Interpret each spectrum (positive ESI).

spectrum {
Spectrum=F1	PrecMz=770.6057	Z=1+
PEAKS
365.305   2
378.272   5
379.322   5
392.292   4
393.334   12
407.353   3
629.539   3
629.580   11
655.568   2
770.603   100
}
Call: The ion is C44H85NO7P+. Class: Glycerophospholipids. Estimated probability 0.93. Retention time: 475 s.
Peaks:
m/z 365.305 C23H41O3+
m/z 379.322 C24H43O3+
m/z 392.292 C20H43NO4P+
m/z 393.334 C25H45O3+
m/z 407.353 C26H47O3+
m/z 655.568 C43H75O4+ loss of CH10NO3P
m/z 770.603 precursor

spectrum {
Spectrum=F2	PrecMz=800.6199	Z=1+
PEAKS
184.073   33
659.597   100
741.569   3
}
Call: The ion is C45H87NO8P+. Class: Glycerophospholipids. Estimated probability 1.00. Retention time: 476 s.
Peaks:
m/z 184.073 C5H15NO4P+
m/z 659.597 C43H79O4+ loss of C2H8NO4P

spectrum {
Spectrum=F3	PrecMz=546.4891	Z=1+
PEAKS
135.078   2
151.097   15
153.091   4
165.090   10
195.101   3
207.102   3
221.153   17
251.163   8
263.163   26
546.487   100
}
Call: The ion is C35H64NO3+. Class: Prenol lipids. Estimated probability 0.99. Retention time: 477 s.
Peaks:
m/z 153.091 C9H13O2+
m/z 165.090 C10H13O2+
m/z 195.101 C11H15O3+
m/z 207.102 C12H15O3+
m/z 221.153 C14H21O2+
m/z 251.163 C15H23O3+
m/z 263.163 C16H23O3+
m/z 546.487 precursor

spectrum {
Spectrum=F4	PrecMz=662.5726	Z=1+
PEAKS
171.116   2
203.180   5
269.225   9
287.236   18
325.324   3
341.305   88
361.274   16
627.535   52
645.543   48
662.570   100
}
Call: [M+NH4]+ of DG 18:0_20:4, C41H72O5 (rule-based lipid annotation). Chain lengths come from the fragments; sn-positions and double-bond positions are open. Retention time: 482 s.
Peaks:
m/z 203.180 C15H23+
m/z 269.225 C20H29+
m/z 287.236 C20H31O+
m/z 341.305 C21H41O3+
m/z 361.274 C23H37O3+
m/z 627.535 C41H71O4+ loss of H2O + NH3
m/z 645.543 C41H73O5+ loss of NH3
m/z 662.570 precursor

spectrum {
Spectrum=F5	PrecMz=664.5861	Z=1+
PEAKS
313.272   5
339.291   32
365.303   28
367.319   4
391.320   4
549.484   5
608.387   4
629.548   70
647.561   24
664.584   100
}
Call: Lipid: DG 18:1_20:2 (C41H74O5, [M+NH4]+). Double-bond positions are not determined. Retention time: 485 s.
Peaks:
m/z 313.272 C19H37O3+
m/z 339.291 C21H39O3+
m/z 365.303 C23H41O3+
m/z 367.319 C23H43O3+
m/z 391.320 C25H43O3+
m/z 549.484 C35H65O4+ loss of C6H13NO
m/z 629.548 C41H73O4+ loss of H2O + NH3
m/z 647.561 C41H75O5+ loss of NH3
m/z 664.584 precursor

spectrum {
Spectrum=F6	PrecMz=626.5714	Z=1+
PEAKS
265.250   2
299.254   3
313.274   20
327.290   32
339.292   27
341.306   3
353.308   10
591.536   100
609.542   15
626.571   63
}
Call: The ion is C38H76NO5+. Estimated probability 1.00. Retention time: 488 s.
Peaks:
m/z 313.274 C19H37O3+
m/z 327.290 C20H39O3+
m/z 353.308 C22H41O3+
m/z 591.536 C38H71O4+ loss of H2O + NH3
m/z 609.542 C38H73O5+ loss of NH3
m/z 626.571 precursor

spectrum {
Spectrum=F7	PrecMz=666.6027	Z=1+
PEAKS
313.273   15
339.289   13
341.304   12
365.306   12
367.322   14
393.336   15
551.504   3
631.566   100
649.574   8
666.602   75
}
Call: C41H80NO5+; most likely C41H76O5 as [M+NH4]+. No structure assigned. Class: Glycerolipids. Estimated probability 0.98. Retention time: 508 s.
Peaks:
m/z 313.273 C19H37O3+
m/z 339.289 C21H39O3+
m/z 341.304 C21H41O3+
m/z 365.306 C23H41O3+
m/z 367.322 C23H43O3+
m/z 393.336 C25H45O3+
m/z 631.566 C41H75O4+ loss of H2O + NH3
m/z 649.574 C41H77O5+ loss of NH3
m/z 666.602 precursor

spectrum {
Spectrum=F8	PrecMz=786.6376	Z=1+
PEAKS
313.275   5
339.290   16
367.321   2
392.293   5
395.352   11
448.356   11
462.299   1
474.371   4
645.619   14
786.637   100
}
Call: The ion is C45H89NO7P+. Class: Glycerophospholipids. Estimated probability 1.00. Retention time: 514 s.
Peaks:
m/z 313.275 C19H37O3+
m/z 339.290 C21H39O3+
m/z 367.321 C23H43O3+
m/z 395.352 C25H47O3+
m/z 448.356 C24H51NO4P+
m/z 462.299 C23H45NO6P+
m/z 474.371 C26H53NO4P+
m/z 645.619 C43H81O3+ loss of C2H8NO4P
m/z 786.637 precursor

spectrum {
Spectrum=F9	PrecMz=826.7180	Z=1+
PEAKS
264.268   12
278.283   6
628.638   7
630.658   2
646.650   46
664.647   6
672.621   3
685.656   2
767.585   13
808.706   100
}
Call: C49H96NO8+; most likely C49H95NO8 as [M+H]+. No structure assigned. Class: Sphingolipids. Estimated probability 0.98. Retention time: 514 s.
Peaks:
m/z 264.268 C18H34N+
m/z 278.283 C19H36N+
m/z 628.638 C43H82NO+ loss of C6H14O7
m/z 646.650 C43H84NO2+ loss of C6H12O6
m/z 808.706 C49H94NO7+ loss of H2O

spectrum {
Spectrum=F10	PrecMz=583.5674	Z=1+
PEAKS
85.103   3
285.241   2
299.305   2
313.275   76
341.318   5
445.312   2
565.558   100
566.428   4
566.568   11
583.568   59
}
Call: The ion is C37H75O4+. Class: Glycerolipids. Estimated probability 1.00. Retention time: 528 s.
Peaks:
m/z 313.275 C19H37O3+
m/z 565.558 C37H73O3+ loss of H2O
m/z 583.568 precursor

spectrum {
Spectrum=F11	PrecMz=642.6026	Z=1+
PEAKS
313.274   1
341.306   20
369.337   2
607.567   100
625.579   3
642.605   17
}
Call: Ion formula probably C39H80NO5+. Retention time: 529 s.
Peaks:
m/z 341.306 C21H41O3+
m/z 607.567 C39H75O4+ loss of H2O + NH3
m/z 642.605 precursor

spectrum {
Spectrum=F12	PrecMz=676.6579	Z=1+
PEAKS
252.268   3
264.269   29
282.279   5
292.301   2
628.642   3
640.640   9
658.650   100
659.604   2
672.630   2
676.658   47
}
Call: The ion is C44H86NO3+. Class: Sphingolipids. Estimated probability 1.00. Retention time: 533 s.
Peaks:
m/z 264.269 C18H34N+
m/z 282.279 C18H36NO+
m/z 640.640 C44H82NO+ loss of 2 H2O
m/z 658.650 C44H84NO2+ loss of H2O
m/z 676.658 precursor

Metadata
Run type: pooled QC
Dataset: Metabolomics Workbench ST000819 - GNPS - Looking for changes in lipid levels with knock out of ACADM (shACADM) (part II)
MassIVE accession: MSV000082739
